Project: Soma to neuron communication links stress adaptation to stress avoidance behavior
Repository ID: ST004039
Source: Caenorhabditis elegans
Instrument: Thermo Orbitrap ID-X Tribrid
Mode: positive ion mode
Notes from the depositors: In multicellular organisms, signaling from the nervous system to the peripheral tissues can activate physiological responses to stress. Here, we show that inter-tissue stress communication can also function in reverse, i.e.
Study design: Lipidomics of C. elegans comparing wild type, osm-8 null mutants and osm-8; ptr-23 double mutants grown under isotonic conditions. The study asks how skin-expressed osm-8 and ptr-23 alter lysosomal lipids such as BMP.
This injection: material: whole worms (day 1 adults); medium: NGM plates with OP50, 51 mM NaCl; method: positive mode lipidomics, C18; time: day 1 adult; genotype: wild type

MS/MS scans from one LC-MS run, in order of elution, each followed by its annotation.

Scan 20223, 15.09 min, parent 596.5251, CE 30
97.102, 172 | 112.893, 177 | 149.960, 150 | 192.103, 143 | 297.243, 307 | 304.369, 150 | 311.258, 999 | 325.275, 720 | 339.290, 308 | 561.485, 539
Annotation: [M+NH4]+ of DG 33:2, C36H66O5 (rule-based lipid annotation). Only the total of carbons and double bonds is known.

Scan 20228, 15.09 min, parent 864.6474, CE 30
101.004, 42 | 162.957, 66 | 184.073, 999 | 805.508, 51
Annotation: Level 3: PC 42:5 | C50H90NO8P | [M+H]+. Sum composition; the individual chains are not resolved.

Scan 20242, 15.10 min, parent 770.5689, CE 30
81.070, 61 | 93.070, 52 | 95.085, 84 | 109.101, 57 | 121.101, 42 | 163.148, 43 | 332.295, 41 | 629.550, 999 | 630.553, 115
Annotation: Level 3: PE 38:3 | C43H80NO8P | [M+H]+.

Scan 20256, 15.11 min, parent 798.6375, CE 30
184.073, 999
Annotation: ether phosphatidylcholine; PC O-38:3; C46H88NO7P; [M+H]+. Sum composition; the individual chains are not resolved.

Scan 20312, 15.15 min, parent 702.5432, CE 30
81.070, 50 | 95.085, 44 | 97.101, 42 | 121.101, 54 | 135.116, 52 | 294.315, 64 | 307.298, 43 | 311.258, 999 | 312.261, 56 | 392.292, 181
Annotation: Ion formula C39H77NO7P+; adduct and structure open.

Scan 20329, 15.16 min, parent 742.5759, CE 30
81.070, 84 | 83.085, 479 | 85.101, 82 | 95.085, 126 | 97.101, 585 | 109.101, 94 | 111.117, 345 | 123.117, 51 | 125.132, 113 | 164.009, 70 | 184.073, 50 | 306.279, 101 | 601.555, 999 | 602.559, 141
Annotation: Ion formula C42H81NO7P+; adduct and structure open.

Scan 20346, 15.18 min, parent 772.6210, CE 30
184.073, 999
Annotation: ether phosphatidylcholine; PC O-36:2; C44H86NO7P; [M+H]+.

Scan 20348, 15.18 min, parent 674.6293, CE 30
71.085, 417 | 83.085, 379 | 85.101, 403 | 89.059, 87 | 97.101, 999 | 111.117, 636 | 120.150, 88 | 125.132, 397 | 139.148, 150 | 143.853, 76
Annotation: Ion formula C40H84NO6+; adduct and structure open. This ion alone may not settle the call.

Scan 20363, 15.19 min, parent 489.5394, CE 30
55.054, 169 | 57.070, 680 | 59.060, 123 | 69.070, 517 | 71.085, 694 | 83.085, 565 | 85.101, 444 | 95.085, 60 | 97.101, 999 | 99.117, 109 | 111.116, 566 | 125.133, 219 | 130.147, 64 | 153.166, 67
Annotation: Precursor ion composition C35H69+; no structure assigned.

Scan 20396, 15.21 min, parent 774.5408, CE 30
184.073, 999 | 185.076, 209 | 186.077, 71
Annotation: Ion formula C43H78NNaO7P+; adduct and structure open. This ion alone may not settle the call.

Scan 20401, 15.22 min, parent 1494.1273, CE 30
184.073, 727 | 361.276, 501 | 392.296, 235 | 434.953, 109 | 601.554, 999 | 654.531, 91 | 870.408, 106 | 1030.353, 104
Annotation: No confident match or formula.

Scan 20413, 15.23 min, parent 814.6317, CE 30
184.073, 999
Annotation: Likely formula C46H88NO8P ([M+H]+, ion C46H89NO8P+).

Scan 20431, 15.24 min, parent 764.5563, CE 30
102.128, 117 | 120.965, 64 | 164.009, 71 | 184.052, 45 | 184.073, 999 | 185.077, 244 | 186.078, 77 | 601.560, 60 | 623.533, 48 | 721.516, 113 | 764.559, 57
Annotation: No confident match or formula.

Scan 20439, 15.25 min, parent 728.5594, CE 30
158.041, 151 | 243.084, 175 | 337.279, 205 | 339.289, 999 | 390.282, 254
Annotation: No confident match or formula.

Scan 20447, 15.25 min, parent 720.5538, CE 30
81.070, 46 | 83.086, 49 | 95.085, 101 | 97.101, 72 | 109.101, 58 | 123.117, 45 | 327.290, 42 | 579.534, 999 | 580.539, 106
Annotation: PE 34:0, C39H78NO8P, [M+H]+; phosphatidylethanolamine by its class-specific fragments.

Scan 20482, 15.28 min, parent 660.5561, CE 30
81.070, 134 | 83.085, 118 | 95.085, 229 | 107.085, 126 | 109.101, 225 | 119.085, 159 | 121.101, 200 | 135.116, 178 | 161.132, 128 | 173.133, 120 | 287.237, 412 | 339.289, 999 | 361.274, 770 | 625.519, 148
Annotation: [M+NH4]+ of DG 18:1_20:4, C41H70O5 (rule-based lipid annotation). Chain lengths come from the fragments; sn-positions and double-bond positions are open.

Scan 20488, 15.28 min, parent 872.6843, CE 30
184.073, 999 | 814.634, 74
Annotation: Unknown.

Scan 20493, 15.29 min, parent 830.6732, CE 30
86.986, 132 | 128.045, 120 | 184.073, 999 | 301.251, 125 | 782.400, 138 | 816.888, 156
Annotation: No annotation.

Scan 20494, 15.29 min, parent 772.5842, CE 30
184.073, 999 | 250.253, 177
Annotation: Likely formula C43H82NO8P ([M+H]+, ion C43H83NO8P+).

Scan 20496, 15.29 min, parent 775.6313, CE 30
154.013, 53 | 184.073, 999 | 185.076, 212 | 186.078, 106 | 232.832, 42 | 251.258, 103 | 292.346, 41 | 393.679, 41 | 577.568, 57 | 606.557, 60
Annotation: Ion formula C43H88N2O7P+; adduct and structure open.

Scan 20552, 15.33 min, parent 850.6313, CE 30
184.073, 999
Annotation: Likely formula C49H88NO8P ([M+H]+, ion C49H89NO8P+).

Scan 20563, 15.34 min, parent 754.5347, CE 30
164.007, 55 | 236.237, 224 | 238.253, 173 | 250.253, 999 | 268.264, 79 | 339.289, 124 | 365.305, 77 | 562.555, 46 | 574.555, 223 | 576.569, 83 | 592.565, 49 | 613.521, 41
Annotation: Lipid PE 35:1 (C40H78NO8P, [M+Na]+); chains and positions are not fixed. This ion alone may not settle the call.

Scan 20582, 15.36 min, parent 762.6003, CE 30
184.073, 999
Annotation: Likely formula C42H84NO8P ([M+H]+, ion C42H85NO8P+).

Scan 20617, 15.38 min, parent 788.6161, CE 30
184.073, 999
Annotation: Likely formula C44H86NO8P ([M+H]+, ion C44H87NO8P+). Class: Glycerophospholipids.

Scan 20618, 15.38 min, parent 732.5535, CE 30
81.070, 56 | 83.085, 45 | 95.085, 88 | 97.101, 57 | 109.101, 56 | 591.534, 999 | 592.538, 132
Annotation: Lipid: PE 35:1 (C40H78NO8P, [M+H]+). Sum composition; the individual chains are not resolved.

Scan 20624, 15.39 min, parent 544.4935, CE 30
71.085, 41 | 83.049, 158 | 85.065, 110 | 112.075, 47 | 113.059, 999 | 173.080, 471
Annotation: Likely formula C32H62O5 ([M+NH4]+, ion C32H66NO5+).

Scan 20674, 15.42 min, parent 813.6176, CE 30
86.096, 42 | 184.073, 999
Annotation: No annotation.

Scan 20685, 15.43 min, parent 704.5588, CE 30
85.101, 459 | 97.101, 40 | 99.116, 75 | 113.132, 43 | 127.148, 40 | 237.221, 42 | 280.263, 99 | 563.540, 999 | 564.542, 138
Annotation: Ion formula C39H79NO7P+; adduct and structure open.

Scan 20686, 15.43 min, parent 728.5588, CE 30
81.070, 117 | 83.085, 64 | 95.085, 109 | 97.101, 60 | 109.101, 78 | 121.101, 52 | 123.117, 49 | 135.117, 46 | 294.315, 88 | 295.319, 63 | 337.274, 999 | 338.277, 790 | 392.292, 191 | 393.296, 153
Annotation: Ion formula C41H79NO7P+; adduct and structure open. Class: Glycerophospholipids.

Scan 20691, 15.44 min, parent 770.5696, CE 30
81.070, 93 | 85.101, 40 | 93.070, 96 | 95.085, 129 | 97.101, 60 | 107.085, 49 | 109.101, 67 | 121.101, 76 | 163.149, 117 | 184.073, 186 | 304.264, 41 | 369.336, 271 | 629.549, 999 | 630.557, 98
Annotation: Ion formula C43H81NO8P+; adduct and structure open.

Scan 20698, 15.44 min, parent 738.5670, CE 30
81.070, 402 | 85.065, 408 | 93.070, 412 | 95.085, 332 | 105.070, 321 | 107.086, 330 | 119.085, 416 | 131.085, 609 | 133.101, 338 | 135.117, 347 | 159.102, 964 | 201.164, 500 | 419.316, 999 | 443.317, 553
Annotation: Ion formula C46H76NO6+; adduct and structure open. Class: Glycerolipids.

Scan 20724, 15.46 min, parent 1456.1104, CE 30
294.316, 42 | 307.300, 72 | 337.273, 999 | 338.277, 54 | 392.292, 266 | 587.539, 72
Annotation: Lipid PE O-36:3 (C41H78NO7P, [2M+H]+); chains and positions are not fixed. This ion alone may not settle the call.

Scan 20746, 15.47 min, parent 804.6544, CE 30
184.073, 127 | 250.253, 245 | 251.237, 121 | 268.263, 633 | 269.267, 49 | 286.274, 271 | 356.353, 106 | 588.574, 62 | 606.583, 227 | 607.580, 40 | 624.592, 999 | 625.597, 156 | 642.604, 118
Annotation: Lipid HexCer 39:0;O4 (C45H89NO10, [M+H]+); chains and positions are not fixed.
